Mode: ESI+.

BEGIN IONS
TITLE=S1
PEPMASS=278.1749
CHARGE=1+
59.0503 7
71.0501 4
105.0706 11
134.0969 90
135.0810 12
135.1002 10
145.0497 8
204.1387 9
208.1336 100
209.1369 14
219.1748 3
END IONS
C16H24NO3+; most likely C16H23NO3 as [M+H]+. No structure assigned. Likely class: Carboxylic acids and derivatives. Retention 641 s.
Annotated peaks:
208.1336 C12H18NO2+ loss of C4H6O
204.1387 C13H18NO+ loss of C3H6O2
135.0810 C9H11O+
134.0969 C9H12N+
105.0706 C8H9+
59.0503 C3H7O+

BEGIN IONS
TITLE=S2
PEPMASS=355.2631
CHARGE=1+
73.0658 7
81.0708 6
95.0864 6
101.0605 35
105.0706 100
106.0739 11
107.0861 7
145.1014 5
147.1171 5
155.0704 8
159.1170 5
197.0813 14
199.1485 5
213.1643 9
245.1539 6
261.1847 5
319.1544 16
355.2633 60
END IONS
Composition C24H35O2+; not identified further. Retention 600 s.
Annotated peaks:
355.2633 C24H35O2+ precursor
261.1847 C17H25O2+ loss of C7H10
245.1539 C16H21O2+
213.1643 C16H21+
199.1485 C15H19+
159.1170 C12H15+
147.1171 C11H15+
145.1014 C11H13+
107.0861 C8H11+
105.0706 C8H9+
101.0605 C5H9O2+
95.0864 C7H11+
81.0708 C6H9+
73.0658 C4H9O+

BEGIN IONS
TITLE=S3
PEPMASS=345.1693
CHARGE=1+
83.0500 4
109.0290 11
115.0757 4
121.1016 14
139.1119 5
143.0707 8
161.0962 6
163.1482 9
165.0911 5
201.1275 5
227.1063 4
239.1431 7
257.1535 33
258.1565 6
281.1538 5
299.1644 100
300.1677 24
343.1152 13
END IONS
Composition C20H25O5+; not identified further. Retention 630 s.
Annotated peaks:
299.1644 C19H23O3+ loss of CH2O2
281.1538 C19H21O2+ loss of CH2O2 + H2O
257.1535 C17H21O2+ loss of C3H4O3
239.1431 C17H19O+
201.1275 C14H17O+
165.0911 C10H13O2+
163.1482 C12H19+
161.0962 C11H13O+
139.1119 C9H15O+
121.1016 C9H13+
115.0757 C6H11O2+
109.0290 C6H5O2+
83.0500 C5H7O+

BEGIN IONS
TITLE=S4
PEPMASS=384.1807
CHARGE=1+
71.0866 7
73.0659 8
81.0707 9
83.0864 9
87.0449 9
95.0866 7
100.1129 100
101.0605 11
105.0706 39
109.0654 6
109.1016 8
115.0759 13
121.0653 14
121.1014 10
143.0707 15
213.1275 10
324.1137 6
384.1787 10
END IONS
Composition C22H26NO5+; not identified further. Retention 620 s.
Annotated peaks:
384.1787 C22H26NO5+ precursor
213.1275 C15H17O+
121.1014 C9H13+
121.0653 C8H9O+
115.0759 C6H11O2+
109.1016 C8H13+
109.0654 C7H9O+
105.0706 C8H9+
101.0605 C5H9O2+
100.1129 C6H14N+
95.0866 C7H11+
87.0449 C4H7O2+
83.0864 C6H11+
81.0707 C6H9+
73.0659 C4H9O+
71.0866 C5H11+

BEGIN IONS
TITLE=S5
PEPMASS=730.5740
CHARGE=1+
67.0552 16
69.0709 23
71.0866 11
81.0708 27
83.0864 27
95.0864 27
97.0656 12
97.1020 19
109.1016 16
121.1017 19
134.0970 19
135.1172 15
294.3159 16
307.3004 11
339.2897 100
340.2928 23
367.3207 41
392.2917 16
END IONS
Composition C41H81NO7P+; not identified further. Likely class: Glycerophospholipids. Retention 611 s.
Annotated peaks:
392.2917 C24H40O4+•
367.3207 C23H43O3+
339.2897 C21H39O3+
307.3004 C21H39O+
294.3159 C20H40N+
135.1172 C10H15+
134.0970 C9H12N+
121.1017 C9H13+
109.1016 C8H13+
97.1020 C7H13+
97.0656 C6H9O+
95.0864 C7H11+
83.0864 C6H11+
81.0708 C6H9+
71.0866 C5H11+
69.0709 C5H9+
67.0552 C5H7+

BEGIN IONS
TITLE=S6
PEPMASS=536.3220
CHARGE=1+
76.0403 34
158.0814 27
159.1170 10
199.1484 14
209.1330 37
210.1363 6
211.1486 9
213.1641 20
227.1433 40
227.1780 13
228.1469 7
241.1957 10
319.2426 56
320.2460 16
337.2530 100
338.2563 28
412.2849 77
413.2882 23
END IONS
C29H46NO8+ fits the precursor and fragments; [M+H]+ of C29H45NO8. Structure not assigned. Retention 588 s.
Annotated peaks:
412.2849 C26H38NO3+
337.2530 C24H33O+
241.1957 C18H25+
227.1433 C16H19O+
213.1641 C16H21+
211.1486 C16H19+
209.1330 C16H17+
199.1484 C15H19+
159.1170 C12H15+
158.0814 C7H12NO3+
76.0403 C2H6NO2+

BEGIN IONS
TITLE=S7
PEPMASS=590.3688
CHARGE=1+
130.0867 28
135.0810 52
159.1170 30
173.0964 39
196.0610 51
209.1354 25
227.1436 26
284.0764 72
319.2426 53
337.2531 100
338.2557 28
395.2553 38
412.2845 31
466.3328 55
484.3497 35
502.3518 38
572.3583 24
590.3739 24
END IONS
Composition C33H52NO8+; not identified further. Likely class: Steroids and steroid derivatives. Retention 601 s.
Annotated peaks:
590.3739 C33H52NO8+ precursor
572.3583 C33H50NO7+ loss of H2O
466.3328 C30H44NO3+
412.2845 C26H38NO3+
337.2531 C24H33O+
319.2426 C24H31+
284.0764 C12H14NO7+
227.1436 C16H19O+
196.0610 C9H10NO4+
173.0964 C12H13O+
159.1170 C12H15+
135.0810 C9H11O+
130.0867 C6H12NO2+

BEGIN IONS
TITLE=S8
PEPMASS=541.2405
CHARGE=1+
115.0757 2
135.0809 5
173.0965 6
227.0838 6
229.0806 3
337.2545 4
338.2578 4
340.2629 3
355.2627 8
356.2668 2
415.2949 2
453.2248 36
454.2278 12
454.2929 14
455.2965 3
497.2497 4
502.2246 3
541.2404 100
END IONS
Composition C28H38NaO9+; not identified further. Retention 577 s.
Annotated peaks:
541.2404 C28H38NaO9+ precursor
453.2248 C25H34NaO6+ loss of C3H4O3
338.2578 C22H35NaO+•
337.2545 C24H33O+
173.0965 C12H13O+
135.0809 C9H11O+
115.0757 C6H11O2+

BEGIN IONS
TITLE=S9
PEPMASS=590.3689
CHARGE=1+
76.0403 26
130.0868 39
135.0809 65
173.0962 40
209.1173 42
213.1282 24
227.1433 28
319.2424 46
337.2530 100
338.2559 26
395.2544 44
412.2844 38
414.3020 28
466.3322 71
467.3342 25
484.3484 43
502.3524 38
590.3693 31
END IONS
Composition C33H52NO8+; not identified further. Likely class: Steroids and steroid derivatives. Retention 623 s.
Annotated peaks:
590.3693 C33H52NO8+ precursor
466.3322 C30H44NO3+
414.3020 C26H40NO3+
412.2844 C26H38NO3+
337.2530 C24H33O+
319.2424 C24H31+
227.1433 C16H19O+
213.1282 C15H17O+
209.1173 C12H17O3+
173.0962 C12H13O+
135.0809 C9H11O+
130.0868 C6H12NO2+
76.0403 C2H6NO2+

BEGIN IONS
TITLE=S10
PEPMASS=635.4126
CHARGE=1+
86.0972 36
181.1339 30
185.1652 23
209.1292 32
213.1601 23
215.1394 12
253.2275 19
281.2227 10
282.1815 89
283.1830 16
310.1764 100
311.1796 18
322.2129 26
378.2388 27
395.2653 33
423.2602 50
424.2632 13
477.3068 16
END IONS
C32H55N6O7+; most likely C32H54N6O7 as [M+H]+. No structure assigned. Likely class: Carboxylic acids and derivatives. Retention 613 s.
Annotated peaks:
423.2602 C21H35N4O5+
395.2653 C20H35N4O4+
322.2129 C17H28N3O3+
310.1764 C15H24N3O4+
282.1815 C14H24N3O3+
281.2227 C16H29N2O2+
253.2275 C15H29N2O+
215.1394 C10H19N2O3+
213.1601 C11H21N2O2+
209.1292 C11H17N2O2+
185.1652 C10H21N2O+
181.1339 C10H17N2O+
86.0972 C5H12N+

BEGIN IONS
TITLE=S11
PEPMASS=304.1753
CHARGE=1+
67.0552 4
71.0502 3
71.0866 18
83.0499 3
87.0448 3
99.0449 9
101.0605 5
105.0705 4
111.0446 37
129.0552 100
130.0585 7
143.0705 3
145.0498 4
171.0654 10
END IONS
C14H26NO6+; most likely C14H22O6 as [M+NH4]+. No structure assigned. Retention 627 s.
Annotated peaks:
171.0654 C8H11O4+
129.0552 C6H9O3+
111.0446 C6H7O2+
105.0705 C8H9+
101.0605 C5H9O2+
99.0449 C5H7O2+
71.0866 C5H11+
67.0552 C5H7+

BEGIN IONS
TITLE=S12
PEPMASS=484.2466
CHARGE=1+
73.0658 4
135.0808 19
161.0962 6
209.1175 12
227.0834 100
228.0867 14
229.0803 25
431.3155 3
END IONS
C25H39ClNO6+; most likely C25H35ClO6 as [M+NH4]+. No structure assigned. Likely class: Benzene and substituted derivatives. Retention 629 s.
Annotated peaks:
227.0834 C12H16ClO2+
209.1175 C12H17O3+
161.0962 C11H13O+
135.0808 C9H11O+
Candidates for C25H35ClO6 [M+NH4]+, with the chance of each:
CC(C)(c1ccc(OCC(O)CCl)cc1)c1ccc(OCC(O)COCCCCO)cc1 26%
COCC(C)OCC(O)COc1ccc(C(C)(C)c2ccc(OCC(O)CCl)cc2)cc1 (in silico) 13%
not listed 61%

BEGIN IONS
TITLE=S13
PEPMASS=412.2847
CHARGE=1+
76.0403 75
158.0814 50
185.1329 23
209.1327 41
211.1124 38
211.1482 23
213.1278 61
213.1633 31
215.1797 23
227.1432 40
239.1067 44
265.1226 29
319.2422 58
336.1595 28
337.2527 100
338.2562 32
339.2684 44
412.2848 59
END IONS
Composition C26H38NO3+; not identified further. This ion alone may not settle the call. Retention 580 s.
Annotated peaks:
412.2848 C26H38NO3+ precursor
339.2684 C24H35O+ loss of C2H3NO2
337.2527 C24H33O+ loss of C2H5NO2
319.2422 C24H31+ loss of C2H7NO3
239.1067 C16H15O2+
227.1432 C16H19O+
215.1797 C16H23+
213.1278 C15H17O+
211.1482 C16H19+
211.1124 C15H15O+
209.1327 C16H17+
185.1329 C14H17+
158.0814 C7H12NO3+
76.0403 C2H6NO2+

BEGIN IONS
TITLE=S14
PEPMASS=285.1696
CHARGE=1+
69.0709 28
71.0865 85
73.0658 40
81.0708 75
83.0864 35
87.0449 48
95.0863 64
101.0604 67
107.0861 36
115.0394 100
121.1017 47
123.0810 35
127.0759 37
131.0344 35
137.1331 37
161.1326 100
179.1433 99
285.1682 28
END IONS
C15H25O5+; most likely C15H24O5 as [M+H]+. No structure assigned. Retention 596 s.
Annotated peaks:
285.1682 C15H25O5+ precursor
179.1433 C12H19O+
161.1326 C12H17+
137.1331 C10H17+
131.0344 C5H7O4+
127.0759 C7H11O2+
123.0810 C8H11O+
121.1017 C9H13+
115.0394 C5H7O3+
107.0861 C8H11+
101.0604 C5H9O2+
95.0863 C7H11+
87.0449 C4H7O2+
83.0864 C6H11+
81.0708 C6H9+
73.0658 C4H9O+
71.0865 C5H11+
69.0709 C5H9+

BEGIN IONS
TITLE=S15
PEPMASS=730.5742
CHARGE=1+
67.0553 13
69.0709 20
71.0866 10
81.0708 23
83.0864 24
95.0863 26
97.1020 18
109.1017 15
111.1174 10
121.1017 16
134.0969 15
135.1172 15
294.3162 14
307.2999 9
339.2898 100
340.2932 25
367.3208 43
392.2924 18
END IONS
Composition C41H81NO7P+; not identified further. Retention 636 s.
Annotated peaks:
392.2924 C20H43NO4P+
367.3208 C23H43O3+
339.2898 C21H39O3+
307.2999 C21H39O+
294.3162 C20H40N+
135.1172 C10H15+
134.0969 C9H12N+
121.1017 C9H13+
111.1174 C8H15+
109.1017 C8H13+
97.1020 C7H13+
95.0863 C7H11+
83.0864 C6H11+
81.0708 C6H9+
71.0866 C5H11+
69.0709 C5H9+
67.0553 C5H7+

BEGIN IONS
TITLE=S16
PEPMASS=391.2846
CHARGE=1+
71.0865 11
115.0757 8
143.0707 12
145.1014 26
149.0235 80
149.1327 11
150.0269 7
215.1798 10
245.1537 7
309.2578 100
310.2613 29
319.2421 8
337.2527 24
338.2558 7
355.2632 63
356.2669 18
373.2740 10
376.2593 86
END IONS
12-Ketolithocholic acid, CC(CCC(=O)O)C1CCC2C3CCC4CC(O)CCC4(C)C3CC(=O)C12C or a close isomer (C24H38O4, [M+H]+). Likely class: Steroids and steroid derivatives. Retention 639 s.
Annotated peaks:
373.2740 C24H37O3+ loss of H2O
355.2632 C24H35O2+ loss of 2 H2O
337.2527 C24H33O+ loss of 3 H2O
319.2421 C24H31+ loss of H8O4
309.2578 C23H33+ loss of CH6O4
245.1537 C16H21O2+
215.1798 C16H23+
149.1327 C11H17+
149.0235 C8H5O3+
145.1014 C11H13+
115.0757 C6H11O2+
71.0865 C5H11+
Candidates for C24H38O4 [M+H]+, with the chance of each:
12-Ketolithocholic acid, CC(CCC(=O)O)C1CCC2C3CCC4CC(O)CCC4(C)C3CC(=O)C12C 38%
7beta-Hydroxy-12-oxo-5beta-cholan-24-oic Acid, CC(CCC(=O)O)C1CCC2C3C(O)CC4CCCCC4(C)C3CC(=O)C12C 3%
not listed 59%

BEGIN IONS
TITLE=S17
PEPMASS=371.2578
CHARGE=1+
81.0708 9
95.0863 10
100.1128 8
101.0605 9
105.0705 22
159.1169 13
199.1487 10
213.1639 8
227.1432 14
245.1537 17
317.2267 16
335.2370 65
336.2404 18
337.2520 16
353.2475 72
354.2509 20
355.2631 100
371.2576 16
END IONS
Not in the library, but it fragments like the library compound (CC(CCC(=O)OCC#CCO)C1CCC2C3CCC4CC(=O)CCC4(C)C3CC(O)C12C) offset by -88.0524 = -C4H8O2. Likely C24H34O3, observed as [M+H]+. The formula is firmer than the structure. Retention 625 s.
Annotated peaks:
371.2576 C24H35O3+ precursor
353.2475 C24H33O2+ loss of H2O
335.2370 C24H31O+ loss of 2 H2O
227.1432 C16H19O+
213.1639 C16H21+
199.1487 C15H19+
159.1169 C12H15+
105.0705 C8H9+
95.0863 C7H11+

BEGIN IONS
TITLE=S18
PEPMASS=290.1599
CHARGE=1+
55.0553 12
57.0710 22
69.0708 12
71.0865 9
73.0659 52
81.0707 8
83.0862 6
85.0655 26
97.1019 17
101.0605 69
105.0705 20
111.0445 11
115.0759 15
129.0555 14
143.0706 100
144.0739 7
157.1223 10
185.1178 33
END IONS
C13H24NO6+; most likely C13H20O6 as [M+NH4]+. No structure assigned. Retention 622 s.
Annotated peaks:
185.1178 C10H17O3+
157.1223 C9H17O2+
129.0555 C6H9O3+
115.0759 C6H11O2+
111.0445 C6H7O2+
105.0705 C8H9+
101.0605 C5H9O2+
97.1019 C7H13+
85.0655 C5H9O+
83.0862 C6H11+
81.0707 C6H9+
73.0659 C4H9O+
71.0865 C5H11+
69.0708 C5H9+
57.0710 C4H9+
55.0553 C4H7+

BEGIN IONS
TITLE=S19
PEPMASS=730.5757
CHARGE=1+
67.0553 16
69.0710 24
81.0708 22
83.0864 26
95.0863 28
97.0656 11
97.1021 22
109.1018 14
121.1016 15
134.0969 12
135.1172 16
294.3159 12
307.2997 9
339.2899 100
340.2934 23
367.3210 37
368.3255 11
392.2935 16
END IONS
Composition C41H81NO7P+; not identified further. Likely class: Glycerophospholipids. Retention 600 s.
Annotated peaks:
392.2935 C20H43NO4P+
367.3210 C23H43O3+
339.2899 C21H39O3+
307.2997 C21H39O+
294.3159 C20H40N+
135.1172 C10H15+
134.0969 C9H12N+
121.1016 C9H13+
109.1018 C8H13+
97.1021 C7H13+
97.0656 C6H9O+
95.0863 C7H11+
83.0864 C6H11+
81.0708 C6H9+
69.0710 C5H9+
67.0553 C5H7+

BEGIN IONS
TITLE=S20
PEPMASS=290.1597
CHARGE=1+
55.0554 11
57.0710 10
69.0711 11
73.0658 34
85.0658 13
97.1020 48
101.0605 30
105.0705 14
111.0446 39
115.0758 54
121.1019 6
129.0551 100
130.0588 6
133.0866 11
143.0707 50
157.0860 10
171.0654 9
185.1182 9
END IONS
C13H24NO6+; most likely C13H20O6 as [M+NH4]+. No structure assigned. Retention 580 s.
Annotated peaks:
185.1182 C10H17O3+
171.0654 C8H11O4+
157.0860 C8H13O3+
133.0866 C6H13O3+
129.0551 C6H9O3+
121.1019 C9H13+
115.0758 C6H11O2+
111.0446 C6H7O2+
105.0705 C8H9+
101.0605 C5H9O2+
97.1020 C7H13+
85.0658 C5H9O+
73.0658 C4H9O+
69.0711 C5H9+
57.0710 C4H9+

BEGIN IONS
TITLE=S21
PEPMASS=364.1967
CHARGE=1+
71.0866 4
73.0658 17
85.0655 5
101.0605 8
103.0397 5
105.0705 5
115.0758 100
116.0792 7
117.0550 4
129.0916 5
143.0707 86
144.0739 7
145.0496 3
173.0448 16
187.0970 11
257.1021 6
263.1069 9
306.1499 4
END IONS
C16H30NO8+; most likely C16H26O8 as [M+NH4]+. No structure assigned. Retention 580 s.
Annotated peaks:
187.0970 C9H15O4+
173.0448 C7H9O5+
129.0916 C7H13O2+
117.0550 C5H9O3+
115.0758 C6H11O2+
105.0705 C8H9+
103.0397 C4H7O3+
101.0605 C5H9O2+
85.0655 C5H9O+
73.0658 C4H9O+
71.0866 C5H11+

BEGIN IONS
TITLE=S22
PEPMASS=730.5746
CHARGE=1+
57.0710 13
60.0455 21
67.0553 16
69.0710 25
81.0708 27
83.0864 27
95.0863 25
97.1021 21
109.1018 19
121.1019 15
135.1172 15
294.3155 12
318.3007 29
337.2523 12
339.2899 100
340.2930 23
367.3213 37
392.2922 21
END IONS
Composition C41H81NO7P+; not identified further. Retention 578 s.
Annotated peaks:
392.2922 C20H43NO4P+
367.3213 C23H43O3+
339.2899 C21H39O3+
318.3007 C18H40NO3+
294.3155 C20H40N+
135.1172 C10H15+
121.1019 C9H13+
109.1018 C8H13+
97.1021 C7H13+
95.0863 C7H11+
83.0864 C6H11+
81.0708 C6H9+
69.0710 C5H9+
67.0553 C5H7+
60.0455 C2H6NO+
57.0710 C4H9+

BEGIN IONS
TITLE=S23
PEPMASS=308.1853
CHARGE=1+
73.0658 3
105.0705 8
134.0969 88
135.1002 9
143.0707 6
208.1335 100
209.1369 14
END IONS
C17H26NO4+; most likely C17H25NO4 as [M+H]+. No structure assigned. Likely class: Carboxylic acids and derivatives. Retention 634 s.
Annotated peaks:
208.1335 C12H18NO2+
134.0969 C9H12N+
105.0705 C8H9+

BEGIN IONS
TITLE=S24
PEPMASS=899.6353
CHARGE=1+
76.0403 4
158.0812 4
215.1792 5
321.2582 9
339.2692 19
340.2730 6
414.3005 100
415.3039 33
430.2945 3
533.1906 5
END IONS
Composition C52H87N2O10+; not identified further. Likely class: Steroids and steroid derivatives. Retention 578 s.
Annotated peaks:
414.3005 C26H40NO3+
339.2692 C24H35O+
321.2582 C24H33+
215.1792 C16H23+
Candidates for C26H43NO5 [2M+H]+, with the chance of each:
Glycoursodeoxycholic acid, CC(CCC(=O)NCC(=O)O)C1CCC2C3C(O)CC4CC(O)CCC4(C)C3CCC12C 30%
glycodeoxycholic acid, CC(CCC(=O)NCC(=O)O)C1CCC2C3CCC4CC(O)CCC4(C)C3CC(O)C12C 6%
Glycohyodeoxycholic acid, CC(CCC(=O)NCC(=O)O)C1CCC2C3CC(O)C4CC(O)CCC4(C)C3CCC12C 5%
not listed 59%

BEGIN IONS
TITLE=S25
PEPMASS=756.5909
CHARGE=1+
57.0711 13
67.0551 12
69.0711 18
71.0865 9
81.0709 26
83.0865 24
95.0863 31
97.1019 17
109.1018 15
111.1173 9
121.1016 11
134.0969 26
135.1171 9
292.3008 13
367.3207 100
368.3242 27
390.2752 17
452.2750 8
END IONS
C43H83NO7P+; most likely C43H82NO7P as [M+H]+. No structure assigned. Retention 640 s.
Annotated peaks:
367.3207 C23H43O3+
292.3008 C20H38N+
135.1171 C10H15+
134.0969 C9H12N+
121.1016 C9H13+
111.1173 C8H15+
109.1018 C8H13+
97.1019 C7H13+
95.0863 C7H11+
83.0865 C6H11+
81.0709 C6H9+
71.0865 C5H11+
67.0551 C5H7+
57.0711 C4H9+

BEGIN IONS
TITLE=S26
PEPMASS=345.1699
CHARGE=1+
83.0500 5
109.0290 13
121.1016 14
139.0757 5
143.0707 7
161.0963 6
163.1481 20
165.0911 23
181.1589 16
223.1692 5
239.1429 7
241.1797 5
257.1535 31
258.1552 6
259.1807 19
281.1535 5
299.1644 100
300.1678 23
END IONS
Composition C20H25O5+; not identified further. Retention 619 s.
Annotated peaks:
299.1644 C19H23O3+ loss of CH2O2
281.1535 C19H21O2+ loss of CH2O2 + H2O
257.1535 C17H21O2+ loss of C3H4O3
239.1429 C17H19O+
181.1589 C12H21O+
165.0911 C10H13O2+
163.1481 C12H19+
161.0963 C11H13O+
139.0757 C8H11O2+
121.1016 C9H13+
109.0290 C6H5O2+
83.0500 C5H7O+

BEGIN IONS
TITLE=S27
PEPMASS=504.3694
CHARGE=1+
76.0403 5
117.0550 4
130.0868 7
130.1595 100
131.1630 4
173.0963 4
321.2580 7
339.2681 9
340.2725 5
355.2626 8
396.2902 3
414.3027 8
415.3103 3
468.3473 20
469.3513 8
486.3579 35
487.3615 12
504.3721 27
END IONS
Composition C30H50NO5+; not identified further. Retention 644 s.
Annotated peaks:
504.3721 C30H50NO5+ precursor
486.3579 C30H48NO4+ loss of H2O
468.3473 C30H46NO3+ loss of 2 H2O
414.3027 C26H40NO3+ loss of C4H10O2
339.2681 C24H35O+
173.0963 C12H13O+
130.1595 C8H20N+
130.0868 C6H12NO2+
76.0403 C2H6NO2+

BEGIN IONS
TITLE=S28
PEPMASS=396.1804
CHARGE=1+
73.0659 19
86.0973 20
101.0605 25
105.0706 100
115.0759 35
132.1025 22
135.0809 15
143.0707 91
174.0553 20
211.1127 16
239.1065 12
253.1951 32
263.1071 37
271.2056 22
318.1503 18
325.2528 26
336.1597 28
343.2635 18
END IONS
Composition C23H26NO5+; not identified further. Retention 584 s.
Annotated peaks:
336.1597 C21H22NO3+ loss of C2H4O2
318.1503 C21H20NO2+ loss of C2H6O3
263.1071 C18H15O2+
239.1065 C16H15O2+
211.1127 C15H15O+
174.0553 C10H8NO2+
135.0809 C9H11O+
132.1025 C6H14NO2+
115.0759 C6H11O2+
105.0706 C8H9+
101.0605 C5H9O2+
86.0973 C5H12N+
73.0659 C4H9O+

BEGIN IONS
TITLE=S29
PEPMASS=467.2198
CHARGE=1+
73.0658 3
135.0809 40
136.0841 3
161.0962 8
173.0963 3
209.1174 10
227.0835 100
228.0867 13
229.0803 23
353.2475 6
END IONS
C25H36ClO6+; most likely C25H35ClO6 as [M+H]+. No structure assigned. Likely class: Benzene and substituted derivatives. Retention 619 s.
Annotated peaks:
353.2475 C24H33O2+
227.0835 C12H16ClO2+
209.1174 C12H17O3+
161.0962 C11H13O+
135.0809 C9H11O+
Candidates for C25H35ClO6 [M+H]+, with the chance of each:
CC(C)(c1ccc(OCC(O)CCl)cc1)c1ccc(OCC(O)COCCCCO)cc1 16%
CCOCCOCC(O)COc1ccc(C(C)(C)c2ccc(OCC(O)CCl)cc2)cc1 (in silico) 3%
COCC(C)OCC(O)COc1ccc(C(C)(C)c2ccc(OCC(O)CCl)cc2)cc1 (in silico) 3%
not listed 78%

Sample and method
Organism: Fusarium fujikuroi
MS platform: Q Exactive
Sample metadata: treatment: conditioned medium of R. solanacearum GMI1000 (ralsolamycin producer); material: culture extract; medium: high-nitrogen ICI medium (60 mM NH4NO3)
Data set: Fusarium
